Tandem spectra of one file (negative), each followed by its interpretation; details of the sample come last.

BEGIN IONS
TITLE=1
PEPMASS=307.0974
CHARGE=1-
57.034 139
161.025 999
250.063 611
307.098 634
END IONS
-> Composition C19H15O4-; not identified further. Likely class: Coumarins and derivatives. Estimated probability 1.00. tR 3.2 min.
Peaks:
- 57.034 C3H5O-
- 161.025 C9H5O3-
- 250.063 C16H10O3-•
- 307.098 precursor

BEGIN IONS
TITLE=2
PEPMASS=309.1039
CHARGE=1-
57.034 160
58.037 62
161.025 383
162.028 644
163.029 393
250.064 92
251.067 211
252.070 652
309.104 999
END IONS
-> No annotation. tR 3.3 min.

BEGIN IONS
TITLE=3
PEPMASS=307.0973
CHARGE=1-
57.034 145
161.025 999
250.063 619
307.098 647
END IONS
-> Likely formula C19H16O4 ([M-H]-, ion C19H15O4-). Estimated probability 1.00. tR 3.4 min.
Peaks:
- 57.034 C3H5O-
- 161.025 C9H5O3-
- 250.063 C16H10O3-•
- 307.098 precursor

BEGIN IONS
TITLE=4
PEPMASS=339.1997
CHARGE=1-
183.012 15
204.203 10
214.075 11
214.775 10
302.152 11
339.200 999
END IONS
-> Not annotated. tR 3.5 min.

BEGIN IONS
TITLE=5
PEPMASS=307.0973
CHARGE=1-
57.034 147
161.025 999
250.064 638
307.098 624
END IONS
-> Likely formula C19H16O4 ([M-H]-, ion C19H15O4-). Likely class: Coumarins and derivatives. Estimated probability 1.00. tR 3.5 min.
Peaks:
- 57.034 C3H5O-
- 161.025 C9H5O3-
- 250.064 C16H10O3-•
- 307.098 precursor

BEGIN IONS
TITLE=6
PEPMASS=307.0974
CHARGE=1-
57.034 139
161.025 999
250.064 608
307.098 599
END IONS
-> Likely formula C19H16O4 ([M-H]-, ion C19H15O4-). Estimated probability 1.00. tR 3.6 min.
Peaks:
- 57.034 C3H5O-
- 161.025 C9H5O3-
- 250.064 C16H10O3-•
- 307.098 precursor

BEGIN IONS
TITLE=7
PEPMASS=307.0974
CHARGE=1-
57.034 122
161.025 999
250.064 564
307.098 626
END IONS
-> Likely formula C19H16O4 ([M-H]-, ion C19H15O4-). Estimated probability 1.00. tR 3.7 min.
Peaks:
- 57.034 C3H5O-
- 161.025 C9H5O3-
- 250.064 C16H10O3-•
- 307.098 precursor

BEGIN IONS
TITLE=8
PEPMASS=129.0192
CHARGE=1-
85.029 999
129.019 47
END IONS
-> Likely formula C5H6O4 ([M-H]-, ion C5H5O4-). Estimated probability 0.93. tR 3.8 min.
Candidates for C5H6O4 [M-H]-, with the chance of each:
- 0.30 Itaconic acid, C=C(CC(=O)O)C(=O)O
- 0.08 Citraconic acid, CC(=CC(=O)O)C(=O)O
- 0.62 none of these
Peaks:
- 85.029 C4H5O2-
- 129.019 precursor

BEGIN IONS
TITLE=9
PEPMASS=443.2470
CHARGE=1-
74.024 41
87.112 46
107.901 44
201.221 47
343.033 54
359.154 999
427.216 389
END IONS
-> Unknown. tR 3.8 min.

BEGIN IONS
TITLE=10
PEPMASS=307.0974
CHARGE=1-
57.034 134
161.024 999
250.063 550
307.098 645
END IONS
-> Likely formula C19H16O4 ([M-H]-, ion C19H15O4-). Estimated probability 1.00. tR 3.9 min.
Peaks:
- 57.034 C3H5O-
- 161.024 C9H5O3-
- 250.063 C16H10O3-•
- 307.098 precursor

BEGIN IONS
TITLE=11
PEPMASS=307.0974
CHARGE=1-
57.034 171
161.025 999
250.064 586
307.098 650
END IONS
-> Likely formula C19H16O4 ([M-H]-, ion C19H15O4-). Likely class: Coumarins and derivatives. Estimated probability 1.00. tR 4.0 min.
Peaks:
- 57.034 C3H5O-
- 161.025 C9H5O3-
- 250.064 C16H10O3-•
- 307.098 precursor

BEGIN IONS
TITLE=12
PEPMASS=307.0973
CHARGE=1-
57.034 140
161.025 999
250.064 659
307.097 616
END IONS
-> Likely formula C19H16O4 ([M-H]-, ion C19H15O4-). Estimated probability 1.00. tR 4.1 min.
Peaks:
- 57.034 C3H5O-
- 161.025 C9H5O3-
- 250.064 C16H10O3-•
- 307.097 precursor

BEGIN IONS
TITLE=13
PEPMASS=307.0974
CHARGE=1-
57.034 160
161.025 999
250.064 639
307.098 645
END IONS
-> Likely formula C19H16O4 ([M-H]-, ion C19H15O4-). Estimated probability 1.00. tR 4.2 min.
Peaks:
- 57.034 C3H5O-
- 161.025 C9H5O3-
- 250.064 C16H10O3-•
- 307.098 precursor

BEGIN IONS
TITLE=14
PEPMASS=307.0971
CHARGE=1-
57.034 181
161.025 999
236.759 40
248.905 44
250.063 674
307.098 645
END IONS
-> Likely formula C19H16O4 ([M-H]-, ion C19H15O4-). Estimated probability 0.98. tR 4.4 min.
Peaks:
- 57.034 C3H5O-
- 161.025 C9H5O3-
- 250.063 C16H10O3-•
- 307.098 precursor

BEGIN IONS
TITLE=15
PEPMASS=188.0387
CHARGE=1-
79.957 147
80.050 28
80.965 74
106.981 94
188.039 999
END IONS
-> Likely formula C7H11NO3S ([M-H]-, ion C7H10NO3S-). Estimated probability 0.99. tR 4.6 min.
Candidates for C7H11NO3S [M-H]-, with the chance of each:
- 0.23 O=S(=O)(O)CCN1C=CC=CC1
- 0.77 none of these
Peaks:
- 80.050 C5H6N-
- 80.965 HO3S-
- 106.981 C2H3O3S-
- 188.039 precursor

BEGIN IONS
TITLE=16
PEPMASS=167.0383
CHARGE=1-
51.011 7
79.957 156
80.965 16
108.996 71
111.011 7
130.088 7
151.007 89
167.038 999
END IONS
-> Likely formula C5H12O4S ([M-H]-, ion C5H11O4S-). Estimated probability 0.96. tR 4.7 min.
Candidates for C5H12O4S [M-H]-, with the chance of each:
- 0.12 3-hydroxy-3-methylbutane-1-sulfonic acid, CC(C)(O)CCS(=O)(=O)O
- 0.11 3-hydroxy-3-methylbutane-2-sulfonic acid, CC(C(C)(C)O)S(=O)(=O)O
- 0.04 3-hydroxypentane-2-sulfonic acid, CCC(O)C(C)S(=O)(=O)O
- 0.73 none of these
Peaks:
- 80.965 HO3S-
- 108.996 C2H5O3S-
- 111.011 C2H7O3S-
- 151.007 C4H7O4S-
- 167.038 precursor

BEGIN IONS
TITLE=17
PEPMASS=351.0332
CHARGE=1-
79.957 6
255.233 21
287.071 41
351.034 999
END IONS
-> Likely formula C19H12O5S ([M-H]-, ion C19H11O5S-). Estimated probability 0.96. tR 5.1 min.
Candidates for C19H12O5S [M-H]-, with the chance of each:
- 0.26 2-(3-oxoxanthen-9-yl)benzenesulfonic acid, O=c1ccc2c(-c3ccccc3S(=O)(=O)O)c3ccccc3oc-2c1
- 0.04 O=S1(=O)OC2(c3ccccc3Oc3cc(O)ccc32)c2ccccc21 (in silico)
- 0.04 2-(dibenzofuran-2-carbonyl)benzenesulfonic acid, O=C(c1ccc2oc3ccccc3c2c1)c1ccccc1S(=O)(=O)O
- 0.66 none of these
Peaks:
- 287.071 C19H11O3-
- 351.034 precursor

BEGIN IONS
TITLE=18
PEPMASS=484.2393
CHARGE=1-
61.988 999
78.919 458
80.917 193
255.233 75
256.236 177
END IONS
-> No annotation. tR 5.2 min.

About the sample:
Source: Mus musculus
Instrument: Thermo Exactive Plus Orbitrap
Time: 9 h
Method: HILIC, negative mode
Material: bone marrow-derived macrophages
Treatment: LPS
Genotype: wild type
Sample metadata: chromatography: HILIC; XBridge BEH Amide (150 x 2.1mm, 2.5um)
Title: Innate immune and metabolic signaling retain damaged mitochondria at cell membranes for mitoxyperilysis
